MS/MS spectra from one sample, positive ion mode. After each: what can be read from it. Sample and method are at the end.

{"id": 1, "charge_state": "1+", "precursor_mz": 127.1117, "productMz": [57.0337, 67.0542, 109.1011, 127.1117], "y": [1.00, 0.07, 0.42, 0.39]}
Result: Ion C8H15O+, likely [M+H]+ of C8H14O; structure open. Likely class: Organooxygen compounds. It comes off at 263 s.
Candidates for C8H14O [M+H]+, with the chance of each: octenal, CCCCCC=CC=O: 0.48 | oct-6-en-3-one, CC=CCCC(=O)CC: 0.07 | 5-methylhept-2-enal, CCC(C)CC=CC=O: 0.03 | none of these: 0.42
Assigned peaks: m/z 127.1117 C8H15O+ (precursor) | m/z 109.1011 C8H13+ loss of H2O | m/z 67.0542 C5H7+ loss of C3H8O | m/z 57.0337 C3H5O+ loss of C5H10

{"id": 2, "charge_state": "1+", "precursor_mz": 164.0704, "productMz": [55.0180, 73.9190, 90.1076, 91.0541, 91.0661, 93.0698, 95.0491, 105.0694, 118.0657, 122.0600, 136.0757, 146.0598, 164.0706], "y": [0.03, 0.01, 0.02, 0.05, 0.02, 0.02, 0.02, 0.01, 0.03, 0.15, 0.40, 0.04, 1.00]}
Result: Composition C9H10NO2+; not identified further. It comes off at 263 s.
Assigned peaks: m/z 164.0706 C9H10NO2+ (precursor) | m/z 146.0598 C9H8NO+ loss of H2O | m/z 136.0757 C8H10NO+ loss of CO | m/z 122.0600 C7H8NO+ loss of C2H2O | m/z 118.0657 C8H8N+ loss of CH2O2 | m/z 95.0491 C6H7O+ loss of C3H3NO | m/z 93.0698 C7H9+ loss of C2HNO2 | m/z 91.0541 C7H7+ loss of C2H3NO2 | m/z 55.0180 C3H3O+

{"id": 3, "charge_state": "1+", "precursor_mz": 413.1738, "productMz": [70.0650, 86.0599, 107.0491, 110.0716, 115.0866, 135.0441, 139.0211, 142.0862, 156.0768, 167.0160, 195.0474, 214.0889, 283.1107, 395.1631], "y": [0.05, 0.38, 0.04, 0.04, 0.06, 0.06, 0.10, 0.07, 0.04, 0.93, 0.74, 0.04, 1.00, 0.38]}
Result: Ion C19H29N2O6S+, likely [M+H]+ of C19H28N2O6S; structure open. It comes off at 263 s.
Assigned peaks: m/z 395.1631 C19H27N2O5S+ loss of H2O | m/z 283.1107 C13H19N2O3S+ | m/z 195.0474 C10H11O2S+ | m/z 167.0160 C8H7O2S+ | m/z 142.0862 C7H12NO2+ | m/z 139.0211 C7H7OS+ | m/z 135.0441 C8H7O2+ | m/z 115.0866 C5H11N2O+ | m/z 86.0599 C4H8NO+ | m/z 70.0650 C4H8N+

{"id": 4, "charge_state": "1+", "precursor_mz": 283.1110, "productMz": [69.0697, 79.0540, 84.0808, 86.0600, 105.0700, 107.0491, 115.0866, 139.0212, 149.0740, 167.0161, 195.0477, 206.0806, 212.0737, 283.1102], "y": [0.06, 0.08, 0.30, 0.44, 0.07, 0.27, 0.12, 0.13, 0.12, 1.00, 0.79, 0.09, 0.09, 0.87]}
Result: Ion formula probably C13H19N2O3S+. It comes off at 264 s.
Assigned peaks: m/z 283.1102 C13H19N2O3S+ (precursor) | m/z 212.0737 C10H14NO2S+ loss of C3H5NO | m/z 206.0806 C11H12NO3+ loss of C2H7NS | m/z 195.0477 C10H11O2S+ loss of C3H8N2O | m/z 167.0161 C8H7O2S+ | m/z 149.0740 C5H13N2OS+ | m/z 139.0212 C7H7OS+ | m/z 115.0866 C5H11N2O+ | m/z 107.0491 C7H7O+ | m/z 105.0700 C8H9+ | m/z 86.0600 C4H8NO+ | m/z 84.0808 C5H10N+ | m/z 79.0540 C6H7+ | m/z 69.0697 C5H9+

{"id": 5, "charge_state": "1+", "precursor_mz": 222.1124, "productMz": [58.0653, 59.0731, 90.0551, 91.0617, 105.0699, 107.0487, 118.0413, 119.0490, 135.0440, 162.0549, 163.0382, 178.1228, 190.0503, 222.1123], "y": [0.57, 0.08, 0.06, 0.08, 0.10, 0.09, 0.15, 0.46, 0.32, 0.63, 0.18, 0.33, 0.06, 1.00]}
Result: Composition C12H16NO3+; not identified further. It comes off at 264 s.
Assigned peaks: m/z 222.1123 C12H16NO3+ (precursor) | m/z 178.1228 C11H16NO+ loss of CO2 | m/z 163.0382 C9H7O3+ loss of C3H9N | m/z 162.0549 C9H8NO2+ loss of C3H8O | m/z 135.0440 C8H7O2+ loss of C4H9NO | m/z 119.0490 C8H7O+ | m/z 118.0413 C8H6O+• | m/z 107.0487 C7H7O+ | m/z 105.0699 C8H9+ | m/z 90.0551 C3H8NO2+ | m/z 58.0653 C3H8N+

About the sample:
Organism or sample type: Mus musculus
Acquired on: Q Exactive
Sample: material: feces; extract: 70% methanol; genotype: wild type
Title: BAAT knockout mouse metabolome
Keywords: Mouse, bile acid, BAAT
